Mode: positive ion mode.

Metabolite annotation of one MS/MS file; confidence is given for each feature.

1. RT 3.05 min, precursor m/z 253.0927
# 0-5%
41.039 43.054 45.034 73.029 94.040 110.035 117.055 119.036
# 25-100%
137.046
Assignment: Deoxyinosine, C10H12N4O4, [M+H]+, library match (level 2). SMILES O=c1[nH]cnc2c1ncn2C1CC(O)C(CO)O1. Compound class: Nucleosides, nucleotides, and analogues > Purine nucleosides.
Peaks: 73.029 C3H5O2+; 94.040 C4H4N3+; 110.035 C4H4N3O+; 117.055 C5H9O3+; 119.036 C5H3N4+; 137.046 C5H5N4O+

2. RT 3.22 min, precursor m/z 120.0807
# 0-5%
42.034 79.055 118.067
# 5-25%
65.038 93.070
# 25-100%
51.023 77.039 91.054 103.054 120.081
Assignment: Ion formula C8H10N+; adduct and structure open. Likely class: Benzene and substituted derivatives.
Peaks: 42.034 C2H4N+; 51.023 C4H3+; 65.038 C5H5+; 77.039 C6H5+; 91.054 C7H7+; 93.070 C7H9+; 103.054 C8H7+; 120.081 precursor

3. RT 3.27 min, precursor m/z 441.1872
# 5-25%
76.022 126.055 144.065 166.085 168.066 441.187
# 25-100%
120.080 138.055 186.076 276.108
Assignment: Likely formula C20H28N2O9 ([M+H]+, ion C20H29N2O9+).
Peaks: 120.080 C8H10N+; 126.055 C6H8NO2+; 138.055 C7H8NO2+; 144.065 C6H10NO3+; 168.066 C8H10NO3+; 186.076 C8H12NO4+; 276.108 C11H18NO7+; 441.187 precursor

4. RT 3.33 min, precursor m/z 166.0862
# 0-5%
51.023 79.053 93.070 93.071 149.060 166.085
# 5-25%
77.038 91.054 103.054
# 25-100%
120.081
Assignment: Ion formula C9H12NO2+; adduct and structure open. Likely class: Carboxylic acids and derivatives.
Peaks: 77.038 C6H5+; 91.054 C7H7+; 93.070 C7H9+; 103.054 C8H7+; 120.081 C8H10N+; 166.085 precursor

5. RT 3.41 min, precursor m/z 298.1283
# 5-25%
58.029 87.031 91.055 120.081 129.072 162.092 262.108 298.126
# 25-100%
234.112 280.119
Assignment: Likely formula C14H19NO6 ([M+H]+, ion C14H20NO6+). Likely class: Carboxylic acids and derivatives.
Peaks: 58.029 C2H4NO+; 91.055 C7H7+; 120.081 C8H10N+; 162.092 C10H12NO+; 234.112 C13H16NO3+; 262.108 C14H16NO4+; 280.119 C14H18NO5+; 298.126 precursor
Ranked candidates for C14H19NO6 [M+H]+: O=C(O)C(Cc1ccccc1)NCC1(O)OCC(O)C1O 0.24; O=C(O)C(Cc1ccccc1)NCC(=O)C(O)C(O)CO 0.19; other 0.57

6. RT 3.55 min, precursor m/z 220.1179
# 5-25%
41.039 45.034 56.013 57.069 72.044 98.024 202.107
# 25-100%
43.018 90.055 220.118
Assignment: Ion formula C9H18NO5+; adduct and structure open.
Peaks: 41.039 C3H5+; 43.018 C2H3O+; 45.034 C2H5O+; 56.013 C2H2NO+; 57.069 C4H9+; 72.044 C3H6NO+; 90.055 C3H8NO2+; 98.024 C4H4NO2+; 202.107 C9H16NO4+; 220.118 precursor

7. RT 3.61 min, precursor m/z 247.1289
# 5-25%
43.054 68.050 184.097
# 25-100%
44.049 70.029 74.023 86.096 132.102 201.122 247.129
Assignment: Likely formula C10H18N2O5 ([M+H]+, ion C10H19N2O5+).
Peaks: 43.054 C3H7+; 44.049 C2H6N+; 68.050 C4H6N+; 70.029 C3H4NO+; 74.023 C2H4NO2+; 86.096 C5H12N+; 132.102 C6H14NO2+; 184.097 C9H14NO3+; 247.129 precursor
Ranked candidates for C10H18N2O5 [M+H]+: beta-Aspartylleucine, CC(C)CC(NC(=O)CC(N)C(=O)O)C(=O)O 0.43; Asp-Ile, CCC(C)C(NC(=O)C(N)CC(=O)O)C(=O)O 0.03; other 0.54

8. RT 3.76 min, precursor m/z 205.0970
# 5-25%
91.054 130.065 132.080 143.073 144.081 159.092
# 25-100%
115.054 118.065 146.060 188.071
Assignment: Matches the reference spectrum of Tryptophan. Formula C11H12N2O2, ion [M+H]+, structure NC(Cc1c[nH]c2ccccc12)C(=O)O. Compound class: Organoheterocyclic compounds > Indoles and derivatives.
Peaks: 91.054 C7H7+; 115.054 C9H7+; 118.065 C8H8N+; 130.065 C9H8N+ indolylmethyl (quinolinium); 132.080 C9H10N+; 143.073 C10H9N+•; 144.081 C10H10N+; 146.060 C9H8NO+; 159.092 C10H11N2+ tryptophan immonium; 188.071 C11H10NO2+

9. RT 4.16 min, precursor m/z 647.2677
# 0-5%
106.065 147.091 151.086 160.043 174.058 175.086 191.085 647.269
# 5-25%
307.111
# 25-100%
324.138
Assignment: Not annotated.

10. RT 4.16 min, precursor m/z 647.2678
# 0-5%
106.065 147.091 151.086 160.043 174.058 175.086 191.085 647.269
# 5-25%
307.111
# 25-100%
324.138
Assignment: Not annotated.

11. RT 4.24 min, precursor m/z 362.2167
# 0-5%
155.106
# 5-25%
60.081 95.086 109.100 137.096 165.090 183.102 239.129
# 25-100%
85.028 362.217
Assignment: [M+H]+ of CAR 10:1;O3, C17H31NO7.
Peaks: 60.081 C3H10N+; 85.028 C4H5O2+; 95.086 C7H11+; 109.100 C8H13+; 137.096 C9H13O+; 165.090 C10H13O2+; 183.102 C10H15O3+; 362.217 precursor

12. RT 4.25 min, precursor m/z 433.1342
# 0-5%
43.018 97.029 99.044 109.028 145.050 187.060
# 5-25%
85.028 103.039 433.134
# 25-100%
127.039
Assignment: Likely formula C18H24O12 ([M+H]+, ion C18H25O12+). Likely class: Saccharolipids.
Peaks: 85.028 C4H5O2+; 97.029 C5H5O2+; 103.039 C4H7O3+; 127.039 C6H7O3+; 145.050 C6H9O4+; 433.134 precursor
Ranked candidates for C18H24O12 [M+H]+: Licoagroside B, Cc1occc(=O)c1OC1OC(COC(=O)CC(C)(O)CC(=O)O)C(O)C(O)C1O 0.30; other 0.70

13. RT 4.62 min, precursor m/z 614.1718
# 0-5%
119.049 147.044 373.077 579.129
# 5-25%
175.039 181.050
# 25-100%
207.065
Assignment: Likely formula C26H28O16 ([M+NH4]+, ion C26H32NO16+). Likely class: Organooxygen compounds.
Peaks: 147.044 C9H7O2+; 175.039 C10H7O3+; 181.050 C9H9O4+; 207.065 C11H11O4+

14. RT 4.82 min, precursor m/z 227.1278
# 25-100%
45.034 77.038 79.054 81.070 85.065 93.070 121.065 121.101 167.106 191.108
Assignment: Likely formula C12H18O4 ([M+H]+, ion C12H19O4+).
Peaks: 45.034 C2H5O+; 77.038 C6H5+; 79.054 C6H7+; 81.070 C6H9+; 85.065 C5H9O+; 93.070 C7H9+; 121.065 C8H9O+; 121.101 C9H13+; 167.106 C10H15O2+
Ranked candidates for C12H18O4 [M+H]+: 3,7-Dimethyl-2E,6E-decadien-1,10-dioic acid, CC(=CC(=O)O)CCC=C(C)CCC(=O)O 0.06; other 0.94

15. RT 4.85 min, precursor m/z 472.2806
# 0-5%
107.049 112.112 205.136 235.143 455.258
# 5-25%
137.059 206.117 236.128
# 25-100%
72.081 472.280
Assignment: Likely formula C26H37N3O5 ([M+H]+, ion C26H38N3O5+). Likely class: Phenols.
Peaks: 72.081 C4H10N+; 107.049 C7H7O+; 112.112 C7H14N+; 137.059 C8H9O2+; 206.117 C12H16NO2+; 235.143 C13H19N2O2+; 236.128 C13H18NO3+; 472.280 precursor
Ranked candidates for C26H37N3O5 [M+H]+: COc1cc(CCC(=O)NCCCN(CCCCN)C(=O)CCc2ccc(O)cc2)ccc1O (in silico) 0.12; COc1cc(CCC(=O)N(CCCCN)CCCNC(=O)CCc2ccc(O)cc2)ccc1O (in silico) 0.05; other 0.83

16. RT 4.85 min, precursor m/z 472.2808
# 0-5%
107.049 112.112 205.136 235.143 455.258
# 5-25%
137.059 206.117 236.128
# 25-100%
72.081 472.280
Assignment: Likely formula C26H37N3O5 ([M+H]+, ion C26H38N3O5+). Likely class: Phenols.
Peaks: 72.081 C4H10N+; 107.049 C7H7O+; 112.112 C7H14N+; 137.059 C8H9O2+; 206.117 C12H16NO2+; 235.143 C13H19N2O2+; 236.128 C13H18NO3+; 472.280 precursor
Ranked candidates for C26H37N3O5 [M+H]+: COc1cc(CCC(=O)NCCCN(CCCCN)C(=O)CCc2ccc(O)cc2)ccc1O (in silico) 0.12; COc1cc(CCC(=O)N(CCCCN)CCCNC(=O)CCc2ccc(O)cc2)ccc1O (in silico) 0.05; other 0.83

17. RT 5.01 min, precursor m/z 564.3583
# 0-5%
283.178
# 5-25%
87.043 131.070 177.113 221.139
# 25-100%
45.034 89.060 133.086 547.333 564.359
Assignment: [M+NH4]+ of C24H50O13: dodecaethylene glycol, OCCOCCOCCOCCOCCOCCOCCOCCOCCOCCOCCOCCO. Likely class: Organooxygen compounds.
Peaks: 45.034 C2H5O+; 87.043 C4H7O2+; 89.060 C4H9O2+; 131.070 C6H11O3+; 133.086 C6H13O3+; 221.139 C10H21O5+; 547.333 C24H51O13+; 564.359 precursor
Ranked candidates for C24H50O13 [M+NH4]+: dodecaethylene glycol, OCCOCCOCCOCCOCCOCCOCCOCCOCCOCCOCCOCCO 0.92; other 0.08

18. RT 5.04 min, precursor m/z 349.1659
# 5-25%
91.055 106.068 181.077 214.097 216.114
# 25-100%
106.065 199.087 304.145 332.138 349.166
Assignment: Likely formula C20H20N4O2 ([M+H]+, ion C20H21N4O2+).
Peaks: 106.065 C7H8N+; 181.077 C12H9N2+; 199.087 C12H11N2O+; 214.097 C12H12N3O+; 216.114 C12H14N3O+; 304.145 C19H18N3O+; 349.166 precursor

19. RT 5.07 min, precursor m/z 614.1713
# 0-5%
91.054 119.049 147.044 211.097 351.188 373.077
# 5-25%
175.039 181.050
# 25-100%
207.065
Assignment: Likely formula C26H28O16 ([M+NH4]+, ion C26H32NO16+). Likely class: Organooxygen compounds.
Peaks: 175.039 C10H7O3+; 181.050 C9H9O4+; 207.065 C11H11O4+

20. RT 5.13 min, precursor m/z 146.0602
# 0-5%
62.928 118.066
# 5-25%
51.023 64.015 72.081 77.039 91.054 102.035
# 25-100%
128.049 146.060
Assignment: Ion formula C9H8NO+; adduct and structure open.
Peaks: 51.023 C4H3+; 77.039 C6H5+; 91.054 C7H7+; 128.049 C9H6N+; 146.060 precursor

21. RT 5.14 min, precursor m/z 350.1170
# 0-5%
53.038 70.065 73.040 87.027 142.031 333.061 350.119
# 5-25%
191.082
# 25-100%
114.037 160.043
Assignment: Likely formula C16H19N3O4S ([M+H]+, ion C16H20N3O4S+).
Peaks: 87.027 C4H7S+; 114.037 C5H8NS+; 160.043 C6H10NO2S+; 191.082 C10H11N2O2+; 350.119 precursor
Ranked candidates for C16H19N3O4S [M+H]+: Ampicillin, CC1(C)SC2C(NC(=O)C(N)c3ccccc3)C(=O)N2C1C(=O)O 0.30; CC1(C)SC(C2NC(=O)C(c3ccccc3)NC2=O)NC1C(=O)O 0.13; other 0.57

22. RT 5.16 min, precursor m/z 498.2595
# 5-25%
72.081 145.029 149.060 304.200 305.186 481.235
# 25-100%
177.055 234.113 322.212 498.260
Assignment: Ion formula C27H36N3O6+; adduct and structure open. Likely class: Phenols.
Peaks: 72.081 C4H10N+; 145.029 C9H5O2+; 149.060 C9H9O2+; 177.055 C10H9O3+; 234.113 C13H16NO3+; 305.186 C17H25N2O3+; 322.212 C17H28N3O3+; 498.260 precursor

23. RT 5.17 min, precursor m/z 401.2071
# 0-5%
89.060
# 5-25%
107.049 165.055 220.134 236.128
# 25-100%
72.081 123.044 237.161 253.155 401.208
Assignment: Likely formula C22H28N2O5 ([M+H]+, ion C22H29N2O5+). Likely class: Phenols.
Peaks: 72.081 C4H10N+; 107.049 C7H7O+; 123.044 C7H7O2+; 165.055 C9H9O3+; 220.134 C13H18NO2+; 236.128 C13H18NO3+; 237.161 C13H21N2O2+; 253.155 C13H21N2O3+; 401.208 precursor
Ranked candidates for C22H28N2O5 [M+H]+: O=C(CCc1ccc(O)cc1)NCCCCNC(=O)CCc1ccc(O)c(O)c1 (in silico) 0.21; other 0.79

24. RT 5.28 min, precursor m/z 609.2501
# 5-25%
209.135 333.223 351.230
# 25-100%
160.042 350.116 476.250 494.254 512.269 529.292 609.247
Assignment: Unknown.

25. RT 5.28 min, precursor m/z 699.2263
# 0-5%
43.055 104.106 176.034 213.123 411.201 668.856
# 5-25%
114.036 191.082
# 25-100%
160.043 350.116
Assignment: Ion formula C32H39N6O8S2+; adduct and structure open. Likely class: Peptidomimetics.
Peaks: 160.043 C6H10NO2S+; 191.082 C10H11N2O2+

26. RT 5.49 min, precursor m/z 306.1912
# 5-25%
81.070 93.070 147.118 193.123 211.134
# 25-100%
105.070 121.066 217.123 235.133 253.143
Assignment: Likely formula C14H24O6 ([M+NH4]+, ion C14H28NO6+).
Peaks: 81.070 C6H9+; 93.070 C7H9+; 105.070 C8H9+; 121.066 C8H9O+; 147.118 C11H15+; 193.123 C12H17O2+; 217.123 C14H17O2+; 235.133 C14H19O3+; 253.143 C14H21O4+
Ranked candidates for C14H24O6 [M+NH4]+: 3,10-dihydroxy-4,9-dimethyldodec-6-enedioic acid, CC(CC=CCC(C)C(O)CC(=O)O)C(O)CC(=O)O 0.29; other 0.71

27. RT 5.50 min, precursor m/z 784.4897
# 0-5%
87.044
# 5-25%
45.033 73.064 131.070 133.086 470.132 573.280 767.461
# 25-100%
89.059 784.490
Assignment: [M+NH4]+ of C34H70O18: HO-PEG17-OH, OCCOCCOCCOCCOCCOCCOCCOCCOCCOCCOCCOCCOCCOCCOCCOCCOCCO. Likely class: Organooxygen compounds.
Peaks: 45.033 C2H5O+; 73.064 C4H9O+; 87.044 C4H7O2+; 89.059 C4H9O2+; 131.070 C6H11O3+; 133.086 C6H13O3+; 784.490 precursor
Ranked candidates for C34H70O18 [M+NH4]+: HO-PEG17-OH, OCCOCCOCCOCCOCCOCCOCCOCCOCCOCCOCCOCCOCCOCCOCCOCCOCCO 0.99; other 0.01

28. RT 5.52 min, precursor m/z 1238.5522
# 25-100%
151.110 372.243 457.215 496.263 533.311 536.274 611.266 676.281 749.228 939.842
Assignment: Not annotated.

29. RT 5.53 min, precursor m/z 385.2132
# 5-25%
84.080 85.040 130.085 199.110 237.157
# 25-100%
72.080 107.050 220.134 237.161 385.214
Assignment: Ion formula C22H29N2O4+; adduct and structure open.
Peaks: 72.080 C4H10N+; 84.080 C5H10N+; 85.040 C3H5N2O+; 107.050 C7H7O+; 220.134 C13H18NO2+; 385.214 precursor

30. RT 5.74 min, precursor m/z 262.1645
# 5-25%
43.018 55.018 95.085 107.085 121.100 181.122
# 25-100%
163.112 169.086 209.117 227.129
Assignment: Likely formula C12H20O5 ([M+NH4]+, ion C12H24NO5+).
Peaks: 43.018 C2H3O+; 55.018 C3H3O+; 95.085 C7H11+; 107.085 C8H11+; 121.100 C9H13+; 163.112 C11H15O+; 169.086 C9H13O3+; 181.122 C11H17O2+; 209.117 C12H17O3+

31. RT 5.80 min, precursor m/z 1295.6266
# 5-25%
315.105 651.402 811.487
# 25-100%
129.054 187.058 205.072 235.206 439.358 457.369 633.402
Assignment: Not annotated.

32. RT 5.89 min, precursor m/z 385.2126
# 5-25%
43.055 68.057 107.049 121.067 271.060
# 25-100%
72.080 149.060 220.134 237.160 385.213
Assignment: Ion formula C22H29N2O4+; adduct and structure open.
Peaks: 43.055 C3H7+; 72.080 C4H10N+; 107.049 C7H7O+; 149.060 C9H9O2+; 220.134 C13H18NO2+; 237.160 C13H21N2O2+; 385.213 precursor

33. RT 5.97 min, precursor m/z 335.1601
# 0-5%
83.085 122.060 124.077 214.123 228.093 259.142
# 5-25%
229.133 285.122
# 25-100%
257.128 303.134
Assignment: Likely formula C17H22N2O5 ([M+H]+, ion C17H23N2O5+).
Peaks: 83.085 C6H11+; 214.123 C14H16NO+; 229.133 C14H17N2O+; 257.128 C15H17N2O2+; 303.134 C16H19N2O4+

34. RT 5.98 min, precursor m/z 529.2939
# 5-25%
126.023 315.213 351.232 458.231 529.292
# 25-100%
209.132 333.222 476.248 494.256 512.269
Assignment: Likely formula C26H41NO7S ([M+NH4]+, ion C26H45N2O7S+). Likely class: Steroids and steroid derivatives.
Peaks: 126.023 C2H8NO3S+; 333.222 C24H29O+; 494.256 C26H40NO6S+; 512.269 C26H42NO7S+; 529.292 precursor
Ranked candidates for C26H41NO7S [M+NH4]+: CC(CCC(=O)NCCS(=O)(=O)O)C1CCC2C3C(=O)CC4CC(=O)CCC4(C)C3CC(O)C12C (in silico) 0.13; other 0.87

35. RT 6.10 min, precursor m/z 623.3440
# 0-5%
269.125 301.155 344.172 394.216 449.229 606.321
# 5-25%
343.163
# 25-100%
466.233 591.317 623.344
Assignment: Unassigned.

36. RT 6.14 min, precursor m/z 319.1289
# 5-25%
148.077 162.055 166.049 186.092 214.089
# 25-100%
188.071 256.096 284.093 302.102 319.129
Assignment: Ion formula C16H19N2O5+; adduct and structure open.
Peaks: 162.055 C9H8NO2+; 166.049 C8H8NO3+; 186.092 C12H12NO+; 188.071 C11H10NO2+; 256.096 C15H14NO3+; 302.102 C16H16NO5+; 319.129 precursor

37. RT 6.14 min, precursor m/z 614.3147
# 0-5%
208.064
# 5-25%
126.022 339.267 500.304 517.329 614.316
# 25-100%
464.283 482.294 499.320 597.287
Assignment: No confident match or formula.

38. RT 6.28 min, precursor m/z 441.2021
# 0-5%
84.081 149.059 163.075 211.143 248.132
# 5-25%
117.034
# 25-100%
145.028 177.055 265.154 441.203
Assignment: [M+H]+ of C24H28N2O6: Diferuloyl putrescine, COc1cc(C=CC(=O)NCCCCNC(=O)C=Cc2ccc(O)c(OC)c2)ccc1O. Likely class: Cinnamic acids and derivatives.
Peaks: 117.034 C8H5O+; 145.028 C9H5O2+; 149.059 C9H9O2+; 163.075 C10H11O2+; 177.055 C10H9O3+ feruloyl acylium; 265.154 C14H21N2O3+; 441.203 precursor
Ranked candidates for C24H28N2O6 [M+H]+: Diferuloyl putrescine, COc1cc(C=CC(=O)NCCCCNC(=O)C=Cc2ccc(O)c(OC)c2)ccc1O 0.91; other 0.09
